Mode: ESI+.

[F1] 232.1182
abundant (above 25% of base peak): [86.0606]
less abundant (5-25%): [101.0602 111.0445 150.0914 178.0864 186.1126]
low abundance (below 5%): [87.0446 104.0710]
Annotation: Ion C10H18NO5+, likely [M+H]+ of C10H17NO5; structure open. Likely class: Carboxylic acids and derivatives. Estimated probability 0.99. Retention 1.9 min.
Assigned peaks: 186.1126 = C9H16NO3+ (CH2O2 lost); 178.0864 = C10H12NO2+ (3 H2O lost); 150.0914 = C9H12NO+ (CH6O4 lost); 111.0445 = C6H7O2+ (C4H11NO3 lost); 101.0602 = C5H9O2+ (C5H9NO3 lost); 86.0606 = C4H8NO+ (C6H10O4 lost)
Possible structures for C10H17NO5 [M+H]+ (probability): 6-(3-carboxypropylamino)-6-oxohexanoic acid, O=C(O)CCCCC(=O)NCCCC(=O)O (in silico): 0.15; something else: 0.85

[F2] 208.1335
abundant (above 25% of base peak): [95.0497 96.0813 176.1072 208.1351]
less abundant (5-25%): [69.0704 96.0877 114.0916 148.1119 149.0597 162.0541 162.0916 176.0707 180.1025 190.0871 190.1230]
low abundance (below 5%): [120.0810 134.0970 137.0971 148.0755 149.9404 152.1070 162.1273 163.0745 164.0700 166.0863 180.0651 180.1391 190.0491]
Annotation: Ion formula C12H18NO2+; adduct and structure open. Estimated probability 0.99. Retention 2.0 min.
Assigned peaks: 208.1351 = C12H18NO2+ (precursor); 190.1230 = C12H16NO+ (H2O lost); 180.1391 = C11H18NO+ (CO lost); 180.1025 = C10H14NO2+ (C2H4 lost); 176.1072 = C11H14NO+ (CH4O lost); 166.0863 = C9H12NO2+ (C3H6 lost); 162.0916 = C10H12NO+ (C2H6O lost); 152.1070 = C9H14NO+ (C3H4O lost); 149.0597 = C9H9O2+ (C3H9N lost); 148.1119 = C10H14N+ (C2H4O2 lost); 148.0755 = C9H10NO+ (C3H8O lost); 137.0971 = C9H13O+ (C3H5NO lost); 134.0970 = C9H12N+ (C3H6O2 lost); 120.0810 = C8H10N+ (C4H8O2 lost); 114.0916 = C6H12NO+ (C6H6O lost); 96.0813 = C6H10N+ (C6H8O2 lost); 95.0497 = C6H7O+ (C6H11NO lost); 69.0704 = C5H9+ (C7H9NO2 lost)

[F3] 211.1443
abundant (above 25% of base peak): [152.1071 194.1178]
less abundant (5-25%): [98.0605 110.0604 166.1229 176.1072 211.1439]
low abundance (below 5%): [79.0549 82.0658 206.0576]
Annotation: Ion formula C11H19N2O2+; adduct and structure open. Estimated probability 1.00. Retention 1.8 min.
Assigned peaks: 211.1439 = C11H19N2O2+ (precursor); 194.1178 = C11H16NO2+ (NH3 lost); 176.1072 = C11H14NO+ (H2O + NH3 lost); 166.1229 = C10H16NO+ (CH3NO lost); 152.1071 = C9H14NO+ (C2H5NO lost); 110.0604 = C6H8NO+ (C5H11NO lost); 98.0605 = C5H8NO+ (C6H11NO lost)

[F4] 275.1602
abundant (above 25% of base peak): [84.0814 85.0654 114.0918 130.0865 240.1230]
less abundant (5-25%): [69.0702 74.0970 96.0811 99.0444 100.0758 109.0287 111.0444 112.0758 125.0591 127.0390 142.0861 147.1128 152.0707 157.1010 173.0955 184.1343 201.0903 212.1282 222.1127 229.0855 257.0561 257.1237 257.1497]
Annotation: Ion formula C12H23N2O5+; adduct and structure open. Likely class: Carboxylic acids and derivatives. Estimated probability 1.00. Retention 1.7 min.
Assigned peaks: 257.1497 = C12H21N2O4+ (H2O lost); 240.1230 = C12H18NO4+ (H2O + NH3 lost); 222.1127 = C12H16NO3+ (2 H2O + NH3 lost); 212.1282 = C11H18NO3+ (CH5NO2 lost); 184.1343 = C10H18NO2+ (C2H5NO3 lost); 147.1128 = C6H15N2O2+ (C6H8O3 lost); 142.0861 = C7H12NO2+ (C5H11NO3 lost); 130.0865 = C6H12NO2+ (C6H11NO3 lost); 127.0390 = C6H7O3+ (C6H16N2O2 lost); 114.0918 = C6H12NO+ (C6H11NO4 lost); 112.0758 = C6H10NO+ (C6H13NO4 lost); 111.0444 = C6H7O2+ (C6H16N2O3 lost); 109.0287 = C6H5O2+ (C6H18N2O3 lost); 100.0758 = C5H10NO+ (C7H13NO4 lost); 99.0444 = C5H7O2+ (C7H16N2O3 lost); 96.0811 = C6H10N+ (C6H13NO5 lost); 85.0654 = C5H9O+ (C7H14N2O4 lost); 84.0814 = C5H10N+ (C7H13NO5 lost); 74.0970 = C4H12N+; 69.0702 = C5H9+

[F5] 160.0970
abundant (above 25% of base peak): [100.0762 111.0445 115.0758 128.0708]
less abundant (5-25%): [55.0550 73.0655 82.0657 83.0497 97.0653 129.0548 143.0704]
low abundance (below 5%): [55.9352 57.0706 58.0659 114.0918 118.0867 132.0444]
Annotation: Ion C7H14NO3+, likely [M+H]+ of C7H13NO3; structure open. Likely class: Fatty Acyls. Estimated probability 0.95. Retention 1.9 min.
Assigned peaks: 143.0704 = C7H11O3+ (NH3 lost); 129.0548 = C6H9O3+ (CH5N lost); 128.0708 = C6H10NO2+ (CH4O lost); 115.0758 = C6H11O2+ (CH3NO lost); 111.0445 = C6H7O2+ (CH7NO lost); 100.0762 = C5H10NO+ (C2H4O2 lost); 97.0653 = C6H9O+ (CH5NO2 lost); 83.0497 = C5H7O+ (C2H7NO2 lost); 82.0657 = C5H8N+ (C2H6O3 lost); 73.0655 = C4H9O+ (C3H5NO2 lost); 58.0659 = C3H8N+ (C4H6O3 lost); 57.0706 = C4H9+ (C3H5NO3 lost); 55.0550 = C4H7+ (C3H7NO3 lost)

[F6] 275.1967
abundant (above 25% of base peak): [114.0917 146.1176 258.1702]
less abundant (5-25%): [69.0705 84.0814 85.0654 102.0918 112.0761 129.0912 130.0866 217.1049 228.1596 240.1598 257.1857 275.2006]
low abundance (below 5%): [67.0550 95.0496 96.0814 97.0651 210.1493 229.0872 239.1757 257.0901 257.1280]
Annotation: Ion C13H27N2O4+, likely [M+H]+ of C13H26N2O4; structure open. Estimated probability 0.99. Retention 1.9 min.
Assigned peaks: 275.2006 = C13H27N2O4+ (precursor); 258.1702 = C13H24NO4+ (NH3 lost); 240.1598 = C13H22NO3+ (H2O + NH3 lost); 239.1757 = C13H23N2O2+ (2 H2O lost); 228.1596 = C12H22NO3+ (CH5NO lost); 146.1176 = C7H16NO2+ (C6H11NO2 lost); 130.0866 = C6H12NO2+ (C7H15NO2 lost); 129.0912 = C7H13O2+ (C6H14N2O2 lost); 114.0917 = C6H12NO+ (C7H15NO3 lost); 112.0761 = C6H10NO+ (C7H17NO3 lost); 102.0918 = C5H12NO+ (C8H15NO3 lost); 96.0814 = C6H10N+ (C7H17NO4 lost); 85.0654 = C5H9O+ (C8H18N2O3 lost); 84.0814 = C5H10N+ (C8H17NO4 lost); 69.0705 = C5H9+; 67.0550 = C5H7+

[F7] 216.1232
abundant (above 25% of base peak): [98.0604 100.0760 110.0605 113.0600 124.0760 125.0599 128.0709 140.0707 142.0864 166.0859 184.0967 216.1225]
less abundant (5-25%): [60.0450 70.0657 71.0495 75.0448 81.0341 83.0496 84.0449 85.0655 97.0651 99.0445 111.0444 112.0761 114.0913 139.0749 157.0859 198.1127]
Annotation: Ion formula C10H18NO4+; adduct and structure open. Estimated probability 1.00. Retention 1.9 min.
Assigned peaks: 216.1225 = C10H18NO4+ (precursor); 198.1127 = C10H16NO3+ (H2O lost); 184.0967 = C9H14NO3+ (CH4O lost); 166.0859 = C9H12NO2+ (CH6O2 lost); 157.0859 = C8H13O3+ (C2H5NO lost); 142.0864 = C7H12NO2+ (C3H6O2 lost); 140.0707 = C7H10NO2+ (C3H8O2 lost); 139.0749 = C8H11O2+ (C2H7NO2 lost); 128.0709 = C6H10NO2+ (C4H8O2 lost); 125.0599 = C7H9O2+ (C3H9NO2 lost); 124.0760 = C7H10NO+ (C3H8O3 lost); 114.0913 = C6H12NO+ (C4H6O3 lost); 113.0600 = C6H9O2+ (C4H9NO2 lost); 112.0761 = C6H10NO+ (C4H8O3 lost); 111.0444 = C6H7O2+ (C4H11NO2 lost); 110.0605 = C6H8NO+ (C4H10O3 lost); 100.0760 = C5H10NO+ (C5H8O3 lost); 99.0445 = C5H7O2+ (C5H11NO2 lost); 98.0604 = C5H8NO+ (C5H10O3 lost); 97.0651 = C6H9O+ (C4H9NO3 lost); 85.0655 = C5H9O+ (C5H9NO3 lost); 84.0449 = C4H6NO+ (C6H12O3 lost); 83.0496 = C5H7O+ (C5H11NO3 lost); 81.0341 = C5H5O+ (C5H13NO3 lost); 75.0448 = C3H7O2+ (C7H11NO2 lost); 71.0495 = C4H7O+ (C6H11NO3 lost); 70.0657 = C4H8N+ (C6H10O4 lost); 60.0450 = C2H6NO+ (C8H12O3 lost)

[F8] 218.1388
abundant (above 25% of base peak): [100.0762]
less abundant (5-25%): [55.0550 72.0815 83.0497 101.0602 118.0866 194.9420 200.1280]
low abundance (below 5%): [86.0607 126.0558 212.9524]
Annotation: Ion formula C10H20NO4+; adduct and structure open. Estimated probability 1.00. Retention 1.8 min.
Assigned peaks: 200.1280 = C10H18NO3+ (H2O lost); 118.0866 = C5H12NO2+ (C5H8O2 lost); 101.0602 = C5H9O2+ (C5H11NO2 lost); 100.0762 = C5H10NO+ (C5H10O3 lost); 83.0497 = C5H7O+ (C5H13NO3 lost); 72.0815 = C4H10N+ (C6H10O4 lost); 55.0550 = C4H7+ (C6H13NO4 lost)

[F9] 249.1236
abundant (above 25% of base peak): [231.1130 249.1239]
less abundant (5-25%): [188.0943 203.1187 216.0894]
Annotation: Ion formula C13H17N2O3+; adduct and structure open. Estimated probability 1.00. Retention 1.8 min.
Assigned peaks: 249.1239 = C13H17N2O3+ (precursor); 231.1130 = C13H15N2O2+ (H2O lost); 216.0894 = C12H12N2O2+•; 203.1187 = C12H15N2O+ (CH2O2 lost)

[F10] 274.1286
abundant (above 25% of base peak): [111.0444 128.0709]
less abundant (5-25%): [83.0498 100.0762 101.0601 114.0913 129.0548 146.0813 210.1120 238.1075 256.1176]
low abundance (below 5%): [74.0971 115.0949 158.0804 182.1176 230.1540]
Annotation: Ion C12H20NO6+, likely [M+H]+ of C12H19NO6; structure open. Estimated probability 0.96. Retention 2.1 min.
Assigned peaks: 238.1075 = C12H16NO4+ (2 H2O lost); 146.0813 = C6H12NO3+ (C6H8O3 lost); 129.0548 = C6H9O3+ (C6H11NO3 lost); 128.0709 = C6H10NO2+ (C6H10O4 lost); 114.0913 = C6H12NO+ (C6H8O5 lost); 111.0444 = C6H7O2+ (C6H13NO4 lost); 101.0601 = C5H9O2+ (C7H11NO4 lost); 100.0762 = C5H10NO+ (C7H10O5 lost); 83.0498 = C5H7O+ (C7H13NO5 lost)

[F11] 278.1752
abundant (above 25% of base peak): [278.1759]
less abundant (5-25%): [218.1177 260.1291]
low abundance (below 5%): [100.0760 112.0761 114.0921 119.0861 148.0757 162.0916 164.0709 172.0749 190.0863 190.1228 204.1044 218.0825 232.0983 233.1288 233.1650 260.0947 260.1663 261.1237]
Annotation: Ion formula C16H24NO3+; adduct and structure open. Estimated probability 0.96. Retention 1.9 min.
Assigned peaks: 278.1759 = C16H24NO3+ (precursor); 260.1663 = C16H22NO2+ (H2O lost); 218.1177 = C13H16NO2+ (C3H8O lost); 190.1228 = C12H16NO+ (C4H8O2 lost); 190.0863 = C11H12NO2+ (C5H12O lost); 164.0709 = C9H10NO2+ (C7H14O lost); 162.0916 = C10H12NO+ (C6H12O2 lost); 148.0757 = C9H10NO+ (C7H14O2 lost); 119.0861 = C9H11+ (C7H13NO3 lost); 114.0921 = C6H12NO+ (C10H12O2 lost); 112.0761 = C6H10NO+ (C10H14O2 lost); 100.0760 = C5H10NO+ (C11H14O2 lost)

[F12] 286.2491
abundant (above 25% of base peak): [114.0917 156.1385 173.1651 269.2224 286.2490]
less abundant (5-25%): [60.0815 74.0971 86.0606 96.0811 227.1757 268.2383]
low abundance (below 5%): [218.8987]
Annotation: Ion C15H32N3O2+, likely [M+H]+ of C15H31N3O2; structure open. Estimated probability 0.99. Retention 1.9 min.
Assigned peaks: 286.2490 = C15H32N3O2+ (precursor); 269.2224 = C15H29N2O2+ (NH3 lost); 268.2383 = C15H30N3O+ (H2O lost); 227.1757 = C12H23N2O2+ (C3H9N lost); 173.1651 = C9H21N2O+ (C6H11NO lost); 156.1385 = C9H18NO+ (C6H14N2O lost); 114.0917 = C6H12NO+ (C9H20N2O lost); 96.0811 = C6H10N+ (C9H22N2O2 lost); 86.0606 = C4H8NO+; 74.0971 = C4H12N+; 60.0815 = C3H10N+
Possible structures for C15H31N3O2 [M+H]+ (probability): 6-amino-N-[6-oxo-6-(propylamino)hexyl]hexanamide, CCCNC(=O)CCCCCNC(=O)CCCCCN: 0.30; something else: 0.70

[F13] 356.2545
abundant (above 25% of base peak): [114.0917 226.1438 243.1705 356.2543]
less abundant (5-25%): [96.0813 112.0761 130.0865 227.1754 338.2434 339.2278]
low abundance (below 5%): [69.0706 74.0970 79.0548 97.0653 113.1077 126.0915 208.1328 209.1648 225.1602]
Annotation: Ion formula C18H34N3O4+; adduct and structure open. Estimated probability 0.99. Retention 1.8 min.
Assigned peaks: 356.2543 = C18H34N3O4+ (precursor); 243.1705 = C12H23N2O3+ (C6H11NO lost); 227.1754 = C12H23N2O2+ (C6H11NO2 lost); 226.1438 = C12H20NO3+ (C6H14N2O lost); 225.1602 = C12H21N2O2+ (C6H13NO2 lost); 209.1648 = C12H21N2O+ (C6H13NO3 lost); 130.0865 = C6H12NO2+; 126.0915 = C7H12NO+; 114.0917 = C6H12NO+; 113.1077 = C6H13N2+; 112.0761 = C6H10NO+; 96.0813 = C6H10N+; 79.0548 = C6H7+; 74.0970 = C4H12N+; 69.0706 = C5H9+

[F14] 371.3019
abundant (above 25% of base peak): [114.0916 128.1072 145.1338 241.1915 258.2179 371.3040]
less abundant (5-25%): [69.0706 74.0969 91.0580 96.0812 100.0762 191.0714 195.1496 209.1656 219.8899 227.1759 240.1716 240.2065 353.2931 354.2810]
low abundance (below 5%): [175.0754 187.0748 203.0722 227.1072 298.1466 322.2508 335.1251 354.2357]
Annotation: Ion C19H39N4O3+, likely [M+H]+ of C19H38N4O3; structure open. Likely class: Carboxylic acids and derivatives. Estimated probability 0.96. Retention 1.9 min.
Assigned peaks: 371.3040 = C19H39N4O3+ (precursor); 353.2931 = C19H37N4O2+ (H2O lost); 322.2508 = C18H32N3O2+ (CH7NO lost); 258.2179 = C13H28N3O2+ (C6H11NO lost); 241.1915 = C13H25N2O2+ (C6H14N2O lost); 240.1716 = C12H22N3O2+ (C7H17NO lost); 227.1759 = C12H23N2O2+ (C7H16N2O lost); 209.1656 = C12H21N2O+ (C7H18N2O2 lost); 195.1496 = C11H19N2O+ (C8H20N2O2 lost); 191.0714 = C11H11O3+ (C8H28N4 lost); 175.0754 = C11H11O2+ (C8H28N4O lost); 145.1338 = C7H17N2O+; 128.1072 = C7H14NO+; 114.0916 = C6H12NO+; 100.0762 = C5H10NO+; 96.0812 = C6H10N+; 74.0969 = C4H12N+; 69.0706 = C5H9+

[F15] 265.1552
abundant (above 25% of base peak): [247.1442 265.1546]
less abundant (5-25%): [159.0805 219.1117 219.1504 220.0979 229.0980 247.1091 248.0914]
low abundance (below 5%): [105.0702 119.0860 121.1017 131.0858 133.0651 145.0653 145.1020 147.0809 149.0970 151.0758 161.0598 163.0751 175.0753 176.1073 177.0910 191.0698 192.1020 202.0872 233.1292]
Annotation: Ion formula C14H21N2O3+; adduct and structure open. Estimated probability 0.99. Retention 2.0 min.
Assigned peaks: 265.1546 = C14H21N2O3+ (precursor); 247.1442 = C14H19N2O2+ (H2O lost); 233.1292 = C13H17N2O2+ (CH4O lost); 220.0979 = C12H14NO3+ (C2H7N lost); 219.1504 = C13H19N2O+ (CH2O2 lost); 202.0872 = C12H12NO2+ (C2H9NO lost); 192.1020 = C11H14NO2+ (C3H7NO lost); 177.0910 = C11H13O2+ (C3H8N2O lost); 176.1073 = C11H14NO+ (C3H7NO2 lost); 175.0753 = C11H11O2+ (C3H10N2O lost); 163.0751 = C10H11O2+ (C4H10N2O lost); 161.0598 = C10H9O2+ (C4H12N2O lost); 159.0805 = C11H11O+ (C3H10N2O2 lost); 151.0758 = C9H11O2+ (C5H10N2O lost); 149.0970 = C10H13O+ (C4H8N2O2 lost); 147.0809 = C10H11O+ (C4H10N2O2 lost); 145.1020 = C11H13+ (C3H8N2O3 lost); 145.0653 = C10H9O+ (C4H12N2O2 lost); 133.0651 = C9H9O+ (C5H12N2O2 lost); 131.0858 = C10H11+ (C4H10N2O3 lost); 121.1017 = C9H13+ (C5H8N2O3 lost); 119.0860 = C9H11+ (C5H10N2O3 lost); 105.0702 = C8H9+ (C6H12N2O3 lost)

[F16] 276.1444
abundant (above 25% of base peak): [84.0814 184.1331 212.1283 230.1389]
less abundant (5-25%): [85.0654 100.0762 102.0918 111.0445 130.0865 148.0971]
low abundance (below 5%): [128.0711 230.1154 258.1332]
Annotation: Ion C12H22NO6+, likely [M+H]+ of C12H21NO6; structure open. Estimated probability 0.99. Retention 2.1 min.
Assigned peaks: 230.1389 = C11H20NO4+ (CH2O2 lost); 212.1283 = C11H18NO3+ (CH2O2 + H2O lost); 184.1331 = C10H18NO2+ (C2H4O4 lost); 148.0971 = C6H14NO3+ (C6H8O3 lost); 130.0865 = C6H12NO2+ (C6H10O4 lost); 128.0711 = C6H10NO2+ (C6H12O4 lost); 111.0445 = C6H7O2+ (C6H15NO4 lost); 102.0918 = C5H12NO+ (C7H10O5 lost); 100.0762 = C5H10NO+ (C7H12O5 lost); 85.0654 = C5H9O+ (C7H13NO5 lost); 84.0814 = C5H10N+ (C7H12O6 lost)

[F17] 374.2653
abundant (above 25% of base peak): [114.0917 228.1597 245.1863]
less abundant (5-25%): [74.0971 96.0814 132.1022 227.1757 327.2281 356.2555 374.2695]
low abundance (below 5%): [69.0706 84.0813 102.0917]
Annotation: Ion C18H36N3O5+, likely [M+H]+ of C18H35N3O5; structure open. Estimated probability 0.99. Retention 2.0 min.
Assigned peaks: 374.2695 = C18H36N3O5+ (precursor); 356.2555 = C18H34N3O4+ (H2O lost); 327.2281 = C17H31N2O4+ (CH5NO lost); 245.1863 = C12H25N2O3+ (C6H11NO2 lost); 228.1597 = C12H22NO3+ (C6H14N2O2 lost); 227.1757 = C12H23N2O2+ (C6H13NO3 lost); 132.1022 = C6H14NO2+; 114.0917 = C6H12NO+; 96.0814 = C6H10N+; 84.0813 = C5H10N+; 74.0971 = C4H12N+

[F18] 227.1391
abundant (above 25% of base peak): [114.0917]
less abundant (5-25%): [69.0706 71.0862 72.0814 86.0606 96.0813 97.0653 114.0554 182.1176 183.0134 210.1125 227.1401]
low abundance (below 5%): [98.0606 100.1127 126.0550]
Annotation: Ion formula C11H19N2O3+; adduct and structure open. Estimated probability 1.00. Retention 1.7 min.
Assigned peaks: 227.1401 = C11H19N2O3+ (precursor); 210.1125 = C11H16NO3+ (NH3 lost); 182.1176 = C10H16NO2+ (CH3NO lost); 126.0550 = C6H8NO2+ (C5H11NO lost); 114.0917 = C6H12NO+ (C5H7NO2 lost); 114.0554 = C5H8NO2+ (C6H11NO lost); 100.1127 = C6H14N+ (C5H5NO3 lost); 98.0606 = C5H8NO+ (C6H11NO2 lost); 97.0653 = C6H9O+ (C5H10N2O2 lost); 96.0813 = C6H10N+ (C5H9NO3 lost); 86.0606 = C4H8NO+ (C7H11NO2 lost); 72.0814 = C4H10N+ (C7H9NO3 lost); 71.0862 = C5H11+ (C6H8N2O3 lost); 69.0706 = C5H9+ (C6H10N2O3 lost)

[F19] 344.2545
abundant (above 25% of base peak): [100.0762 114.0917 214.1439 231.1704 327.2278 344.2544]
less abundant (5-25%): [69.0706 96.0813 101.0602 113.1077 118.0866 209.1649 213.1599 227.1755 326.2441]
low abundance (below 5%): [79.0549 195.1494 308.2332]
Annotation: Ion C17H34N3O4+, likely [M+H]+ of C17H33N3O4; structure open. Estimated probability 0.98. Retention 1.8 min.
Assigned peaks: 344.2544 = C17H34N3O4+ (precursor); 326.2441 = C17H32N3O3+ (H2O lost); 231.1704 = C11H23N2O3+ (C6H11NO lost); 227.1755 = C12H23N2O2+ (C5H11NO2 lost); 214.1439 = C11H20NO3+ (C6H14N2O lost); 213.1599 = C11H21N2O2+ (C6H13NO2 lost); 209.1649 = C12H21N2O+ (C5H13NO3 lost); 195.1494 = C11H19N2O+ (C6H15NO3 lost); 118.0866 = C5H12NO2+; 114.0917 = C6H12NO+; 113.1077 = C6H13N2+; 101.0602 = C5H9O2+; 100.0762 = C5H10NO+; 96.0813 = C6H10N+; 79.0549 = C6H7+; 69.0706 = C5H9+
Possible structures for C17H33N3O4 [M+H]+ (probability): NCCCCCC(=O)NCCCCCC(=O)NCCCCC(=O)O (in silico): 0.15; something else: 0.85

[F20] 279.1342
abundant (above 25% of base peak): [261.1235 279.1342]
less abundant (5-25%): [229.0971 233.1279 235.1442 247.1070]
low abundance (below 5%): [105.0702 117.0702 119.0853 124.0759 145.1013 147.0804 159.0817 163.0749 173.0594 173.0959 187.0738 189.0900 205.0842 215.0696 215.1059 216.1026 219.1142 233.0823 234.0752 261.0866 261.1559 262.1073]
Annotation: Ion formula C14H19N2O4+; adduct and structure open. Estimated probability 0.95. Retention 1.9 min.
Assigned peaks: 279.1342 = C14H19N2O4+ (precursor); 262.1073 = C14H16NO4+ (NH3 lost); 261.1235 = C14H17N2O3+ (H2O lost); 235.1442 = C13H19N2O2+ (CO2 lost); 233.0823 = C13H13O4+ (CH6N2 lost); 229.0971 = C13H13N2O2+ (CH6O2 lost); 219.1142 = C12H15N2O2+ (C2H4O2 lost); 216.1026 = C13H14NO2+ (CH5NO2 lost); 173.0959 = C12H13O+ (C2H6N2O3 lost); 173.0594 = C11H9O2+ (C3H10N2O2 lost); 163.0749 = C10H11O2+ (C4H8N2O2 lost); 159.0817 = C11H11O+ (C3H8N2O3 lost); 147.0804 = C10H11O+ (C4H8N2O3 lost); 145.1013 = C11H13+ (C3H6N2O4 lost); 124.0759 = C7H10NO+ (C7H9NO3 lost); 119.0853 = C9H11+ (C5H8N2O4 lost); 117.0702 = C9H9+ (C5H10N2O4 lost); 105.0702 = C8H9+ (C6H10N2O4 lost)

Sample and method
Source given for the study: environmental samples
Mass spectrometer: Q Exactive HF
Preparation in this study: Seawater DOM solid-phase extracted on PPL cartridges; LC-MS/MS in positive mode on a Q Exactive HF.
Setting: ocean cast 12
Method: LC-MS/MS positive mode, Q Exactive HF
Extract: PPL solid-phase extraction
Material: seawater dissolved organic matter
Study: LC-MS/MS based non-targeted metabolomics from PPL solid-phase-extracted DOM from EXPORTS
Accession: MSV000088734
